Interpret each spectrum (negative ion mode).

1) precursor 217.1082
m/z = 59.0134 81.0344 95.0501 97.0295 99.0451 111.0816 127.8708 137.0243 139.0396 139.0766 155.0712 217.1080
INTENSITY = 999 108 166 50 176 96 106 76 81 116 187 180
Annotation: Assigned ions: 155.0712 C8H11O3-, 139.0766 C8H11O2-, 99.0451 C5H7O2-, 95.0501 C6H7O-, 81.0344 C5H5O-, 59.0134 C2H3O2-. Composition C10H17O5-; not identified further. Estimated probability 0.99.

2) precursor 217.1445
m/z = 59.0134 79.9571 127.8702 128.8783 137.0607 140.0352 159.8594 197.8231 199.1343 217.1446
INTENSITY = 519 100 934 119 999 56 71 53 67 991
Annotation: Peaks explained: 199.1343 C11H19O3-, 137.0607 C8H9O2-, 59.0134 C2H3O2-. Composition C11H21O4-; not identified further. Estimated probability 0.99.

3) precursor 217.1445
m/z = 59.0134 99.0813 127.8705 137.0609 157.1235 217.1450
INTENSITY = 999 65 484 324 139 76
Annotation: Main product ions: 137.0609 C8H9O2-, 59.0134 C2H3O2-. Composition C11H21O4-; not identified further. Estimated probability 1.00.

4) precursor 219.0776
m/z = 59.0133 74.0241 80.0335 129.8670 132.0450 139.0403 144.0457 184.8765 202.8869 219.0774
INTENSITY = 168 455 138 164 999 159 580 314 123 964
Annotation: Fragments: 144.0457 C9H6NO-, 132.0450 C8H6NO-, 74.0241 C2H4NO2-, 59.0133 C2H3O2-. Composition C11H11N2O3-; not identified further. Likely class: Indoles and derivatives. Estimated probability 1.00.

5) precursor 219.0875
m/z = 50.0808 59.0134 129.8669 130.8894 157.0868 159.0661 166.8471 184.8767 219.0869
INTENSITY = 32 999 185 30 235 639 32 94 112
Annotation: Peaks explained: 159.0661 C7H11O4-, 157.0868 C8H13O3-, 59.0134 C2H3O2-. Composition C9H15O6-; not identified further. Estimated probability 1.00.

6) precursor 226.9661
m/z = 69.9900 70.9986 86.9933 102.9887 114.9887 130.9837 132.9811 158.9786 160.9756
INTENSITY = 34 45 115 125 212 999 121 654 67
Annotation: Not annotated.

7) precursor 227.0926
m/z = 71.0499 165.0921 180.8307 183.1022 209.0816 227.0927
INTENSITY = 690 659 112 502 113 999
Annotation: Peaks explained: 183.1022 C10H15O3-, 165.0921 C10H13O2-, 71.0499 C4H7O-. Ion C11H15O5-, likely [M-H]- of C11H16O5; structure open. Estimated probability 0.90.

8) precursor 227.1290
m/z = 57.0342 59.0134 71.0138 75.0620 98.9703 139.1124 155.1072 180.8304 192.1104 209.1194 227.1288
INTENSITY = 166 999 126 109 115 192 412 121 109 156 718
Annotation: Fragment formulas: 155.1072 C9H15O2-, 139.1124 C9H15O-, 59.0134 C2H3O2-, 57.0342 C3H5O-. Ion C12H19O4-, likely [M-H]- of C12H20O4; structure open. Estimated probability 0.96.

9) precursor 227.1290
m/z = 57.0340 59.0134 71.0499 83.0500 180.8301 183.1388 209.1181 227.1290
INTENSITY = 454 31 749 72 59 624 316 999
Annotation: Fragments: 183.1388 C11H19O2-, 71.0499 C4H7O-, 57.0340 C3H5O-. Ion C12H19O4-, likely [M-H]- of C12H20O4; structure open. Estimated probability 0.99.
Structure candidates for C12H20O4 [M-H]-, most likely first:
  6% CCC(=O)CCCCCC(=O)CCC(=O)O (in silico)
  5% CC(=O)CCCCCCC(=O)CCC(=O)O (in silico)
  89% not listed

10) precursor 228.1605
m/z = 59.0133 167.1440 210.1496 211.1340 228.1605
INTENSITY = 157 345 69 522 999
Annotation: Peaks explained: 211.1340 C12H19O3-, 167.1440 C11H19O-. Ion C12H22NO3-, likely [M-H]- of C12H23NO3; structure open. Estimated probability 0.99.
Structure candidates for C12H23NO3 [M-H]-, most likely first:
  17% 12-amino-12-oxododecanoic acid, NC(=O)CCCCCCCCCCC(=O)O (in silico)
  83% not listed

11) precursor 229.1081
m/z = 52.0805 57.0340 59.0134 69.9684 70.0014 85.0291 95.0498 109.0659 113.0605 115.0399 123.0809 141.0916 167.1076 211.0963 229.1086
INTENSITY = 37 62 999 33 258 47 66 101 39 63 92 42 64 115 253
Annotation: Fragments: 167.1076 C10H15O2-, 123.0809 C8H11O-, 115.0399 C5H7O3-, 109.0659 C7H9O-, 95.0498 C6H7O-, 59.0134 C2H3O2-. Ion C11H17O5-, likely [M-H]- of C11H18O5; structure open. Estimated probability 0.82.

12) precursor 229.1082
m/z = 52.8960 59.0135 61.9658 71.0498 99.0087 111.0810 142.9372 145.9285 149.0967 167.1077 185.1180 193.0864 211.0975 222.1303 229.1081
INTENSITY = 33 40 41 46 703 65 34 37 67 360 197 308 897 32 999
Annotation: Fragments: 211.0975 C11H15O4-, 193.0864 C11H13O3-, 167.1077 C10H15O2-, 99.0087 C4H3O3-. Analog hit: 4-Oxododecanedioic acid | O=C(O)CCCCCCCC(=O)CCC(=O)O | [M-H]- | delta -14.0157 | -CH2. Formula C11H18O5, [M-H]-. Suggests one CH2 fewer (demethylated form or lower homolog). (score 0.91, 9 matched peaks).

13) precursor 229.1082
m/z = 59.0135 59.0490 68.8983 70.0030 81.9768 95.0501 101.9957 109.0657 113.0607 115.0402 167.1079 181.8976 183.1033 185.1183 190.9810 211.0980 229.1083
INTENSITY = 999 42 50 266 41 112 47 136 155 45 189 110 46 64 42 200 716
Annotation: Assigned ions: 211.0980 C11H15O4-, 59.0135 C2H3O2-. Ion C11H17O5-, likely [M-H]- of C11H18O5; structure open. Estimated probability 0.82.

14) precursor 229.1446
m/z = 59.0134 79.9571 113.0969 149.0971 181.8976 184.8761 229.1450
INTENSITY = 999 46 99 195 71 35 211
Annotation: Fragments: 149.0971 C10H13O-, 113.0969 C7H13O-, 59.0134 C2H3O2-. Composition C12H21O4-; not identified further. Estimated probability 1.00.

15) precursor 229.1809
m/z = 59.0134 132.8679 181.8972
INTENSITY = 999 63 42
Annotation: Ion C13H25O3-, likely [M-H]- of C13H26O3; structure open. Estimated probability 0.93.
Structure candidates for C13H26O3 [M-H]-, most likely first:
  43% 3-Hydroxytridecanoic acid, CCCCCCCCCCC(O)CC(=O)O
  57% not listed

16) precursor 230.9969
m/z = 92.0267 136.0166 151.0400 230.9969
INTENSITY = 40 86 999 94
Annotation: Ion C8H7O6S-, likely [M-H]- of C8H8O6S; structure open. Estimated probability 1.00.
Structure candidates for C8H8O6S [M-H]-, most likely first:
  49% methyl-4-hydroxybenzoate O-sulfate, COC(=O)c1ccc(OS(=O)(=O)O)cc1
  4% Vanillin-4-sulfate, COc1cc(C=O)ccc1OS(=O)(=O)O
  3% COC(=O)c1cccc(OS(=O)(=O)O)c1 (in silico)
  44% not listed

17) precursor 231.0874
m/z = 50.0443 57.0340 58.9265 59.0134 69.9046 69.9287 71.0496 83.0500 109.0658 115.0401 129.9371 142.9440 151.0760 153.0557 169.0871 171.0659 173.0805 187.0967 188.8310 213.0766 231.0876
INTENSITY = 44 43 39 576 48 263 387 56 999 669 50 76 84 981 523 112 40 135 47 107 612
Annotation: Assigned ions: 153.0557 C8H9O3-, 115.0401 C5H7O3-, 109.0658 C7H9O-, 59.0134 C2H3O2-. Composition C10H15O6-; not identified further. Estimated probability 1.00.

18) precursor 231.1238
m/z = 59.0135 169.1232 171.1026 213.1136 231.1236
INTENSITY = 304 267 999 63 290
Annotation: Main product ions: 213.1136 C11H17O4-, 171.1026 C9H15O3-, 169.1232 C10H17O2-, 59.0135 C2H3O2-. Composition C11H19O5-; not identified further. Estimated probability 1.00.

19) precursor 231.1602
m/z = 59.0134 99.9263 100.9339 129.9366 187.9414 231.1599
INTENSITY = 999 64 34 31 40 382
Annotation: Ion C12H23O4-, likely [M-H]- of C12H24O4; structure open. Estimated probability 0.98.

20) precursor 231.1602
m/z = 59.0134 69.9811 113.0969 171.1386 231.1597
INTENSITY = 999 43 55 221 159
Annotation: Fragment formulas: 171.1386 C10H19O2-, 59.0134 C2H3O2-. Composition C12H23O4-; not identified further. Estimated probability 1.00.

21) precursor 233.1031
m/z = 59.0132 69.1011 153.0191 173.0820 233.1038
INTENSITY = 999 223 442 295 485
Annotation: Peaks explained: 173.0820 C8H13O4-, 153.0191 C7H5O4-, 59.0132 C2H3O2-. Composition C10H17O6-; not identified further. Estimated probability 0.99.

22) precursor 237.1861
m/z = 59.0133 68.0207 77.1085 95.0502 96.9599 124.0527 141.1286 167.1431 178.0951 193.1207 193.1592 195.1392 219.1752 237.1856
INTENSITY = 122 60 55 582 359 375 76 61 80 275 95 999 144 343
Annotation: Fragment formulas: 219.1752 C15H23O-, 195.1392 C12H19O2-, 95.0502 C6H7O-. Ion C15H25O2-, likely [M-H]- of C15H26O2; structure open. Estimated probability 0.96.
Structure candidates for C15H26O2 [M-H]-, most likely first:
  16% 2-Hydroxy-5 (6)Epoxy-Tetrahydrocaryophyllene, CC1(C)CC2C1CCC1(C)OC1CCC2(C)O
  84% not listed
